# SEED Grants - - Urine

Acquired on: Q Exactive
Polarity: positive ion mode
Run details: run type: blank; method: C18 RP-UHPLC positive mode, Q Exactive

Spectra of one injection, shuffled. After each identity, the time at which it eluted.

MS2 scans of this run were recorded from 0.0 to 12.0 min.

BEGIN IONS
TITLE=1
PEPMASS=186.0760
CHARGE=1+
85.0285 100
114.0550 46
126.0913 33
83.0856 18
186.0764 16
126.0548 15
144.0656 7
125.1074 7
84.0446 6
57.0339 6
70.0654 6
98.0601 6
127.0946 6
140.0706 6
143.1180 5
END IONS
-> The ion is C8H12NO4+. Confidence 0.99. RT 0.1 min.
Assigned peaks: 186.0764: precursor; 144.0656: C6H10NO3+ (loss of C2H2O); 140.0706: C7H10NO2+ (loss of CH2O2); 126.0548: C6H8NO2+ (loss of C2H4O2); 114.0550: C5H8NO2+ (loss of C3H4O2); 98.0601: C5H8NO+ (loss of C3H4O3); 85.0285: C4H5O2+ (loss of C4H7NO2); 84.0446: C4H6NO+ (loss of C4H6O3); 83.0856: C6H11+ (loss of C2HNO4); 70.0654: C4H8N+ (loss of C4H4O4); 57.0339: C3H5O+ (loss of C5H7NO3)

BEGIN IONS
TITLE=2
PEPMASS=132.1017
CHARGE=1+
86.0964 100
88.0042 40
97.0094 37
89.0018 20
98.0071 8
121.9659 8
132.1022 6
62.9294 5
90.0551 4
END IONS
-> Likely formula C6H13NO2 ([M+H]+, ion C6H14NO2+). Confidence 0.97. RT 5.6 min.
Assigned peaks: 132.1022: precursor; 90.0551: C3H8NO2+ (loss of C3H6); 86.0964: C5H12N+ (loss of CH2O2)
Candidates for C6H13NO2 [M+H]+, with the chance of each: Leucine, CC(C)CC(N)C(=O)O, p=0.07; Isoleucine, CCC(C)C(N)C(=O)O, p=0.06; Norleucine, CCCCC(N)C(=O)O, p=0.04; none of these, p=0.83

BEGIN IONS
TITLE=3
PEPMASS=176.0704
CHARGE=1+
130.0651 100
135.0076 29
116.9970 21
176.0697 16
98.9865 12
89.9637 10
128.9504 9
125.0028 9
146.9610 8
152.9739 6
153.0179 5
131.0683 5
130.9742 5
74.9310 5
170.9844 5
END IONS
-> Likely formula C10H9NO2 ([M+H]+, ion C10H10NO2+). Confidence 0.99. RT 1.9 min.
Assigned peaks: 176.0697: precursor; 130.0651: C9H8N+ (loss of CH2O2)
Candidates for C10H9NO2 [M+H]+, with the chance of each: Indole-3-acetic acid, O=C(O)Cc1c[nH]c2ccccc12, p=0.28; none of these, p=0.72

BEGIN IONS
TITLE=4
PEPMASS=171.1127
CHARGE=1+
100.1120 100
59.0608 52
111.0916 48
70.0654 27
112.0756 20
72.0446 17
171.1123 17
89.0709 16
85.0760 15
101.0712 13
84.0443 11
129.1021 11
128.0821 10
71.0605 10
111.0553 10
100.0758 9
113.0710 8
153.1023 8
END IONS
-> The ion is C8H15N2O2+. Confidence 0.99. RT 5.8 min.
Assigned peaks: 171.1123: precursor; 153.1023: C8H13N2O+ (loss of H2O); 129.1021: C6H13N2O+ (loss of C2H2O); 113.0710: C5H9N2O+ (loss of C3H6O); 112.0756: C6H10NO+ (loss of C2H5NO); 111.0916: C6H11N2+ (loss of C2H4O2); 111.0553: C5H7N2O+ (loss of C3H8O); 101.0712: C4H9N2O+ (loss of C4H6O); 100.1120: C6H14N+ (loss of C2HNO2); 100.0758: C5H10NO+ (loss of C3H5NO); 89.0709: C3H9N2O+ (loss of C5H6O); 85.0760: C4H9N2+ (loss of C4H6O2); 84.0443: C4H6NO+ (loss of C4H9NO); 72.0446: C3H6NO+ (loss of C5H9NO); 71.0605: C3H7N2+ (loss of C5H8O2); 70.0654: C4H8N+ (loss of C4H7NO2); 59.0608: C2H7N2+ (loss of C6H8O2)

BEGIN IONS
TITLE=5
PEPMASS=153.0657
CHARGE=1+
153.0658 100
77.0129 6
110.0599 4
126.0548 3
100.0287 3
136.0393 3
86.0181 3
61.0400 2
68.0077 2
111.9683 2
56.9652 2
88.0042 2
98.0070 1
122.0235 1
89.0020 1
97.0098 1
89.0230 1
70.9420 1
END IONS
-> [M+H]+ of C7H8N2O2: N1-Methyl-2-pyridone-5-carboxamide, Cn1cc(C(N)=O)ccc1=O, or an isomer much like it. Confidence 0.92. RT 2.1 min.
Assigned peaks: 153.0658: precursor; 136.0393: C7H6NO2+ (loss of NH3); 126.0548: C6H8NO2+ (loss of HCN); 122.0235: C6H4NO2+ (loss of CH5N); 110.0599: C6H8NO+ (loss of HNCO); 77.0129: C4HN2+ (loss of C3H8O2)
Candidates for C7H8N2O2 [M+H]+, with the chance of each: N1-Methyl-2-pyridone-5-carboxamide, Cn1cc(C(N)=O)ccc1=O, p=0.43; none of these, p=0.57

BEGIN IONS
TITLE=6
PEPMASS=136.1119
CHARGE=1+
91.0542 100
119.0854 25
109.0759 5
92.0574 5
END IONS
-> The ion is C9H14N+. Likely class: Benzene and substituted derivatives. Confidence 1.00. RT 2.7 min.
Assigned peaks: 119.0854: C9H11+ (loss of NH3); 91.0542: C7H7+ (loss of C2H7N)

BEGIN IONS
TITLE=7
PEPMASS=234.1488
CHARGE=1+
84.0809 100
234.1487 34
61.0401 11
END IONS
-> The ion is C14H20NO2+. Confidence 1.00. RT 0.9 min.
Assigned peaks: 234.1487: precursor; 84.0809: C5H10N+ (loss of C9H10O2)

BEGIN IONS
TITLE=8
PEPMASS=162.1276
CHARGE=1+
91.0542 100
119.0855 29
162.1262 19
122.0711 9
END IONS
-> The ion is C11H16N+. Likely class: Benzene and substituted derivatives. Confidence 0.99. RT 2.8 min.
Assigned peaks: 162.1262: precursor; 119.0855: C9H11+ (loss of C2H5N); 91.0542: C7H7+ (loss of C4H9N)
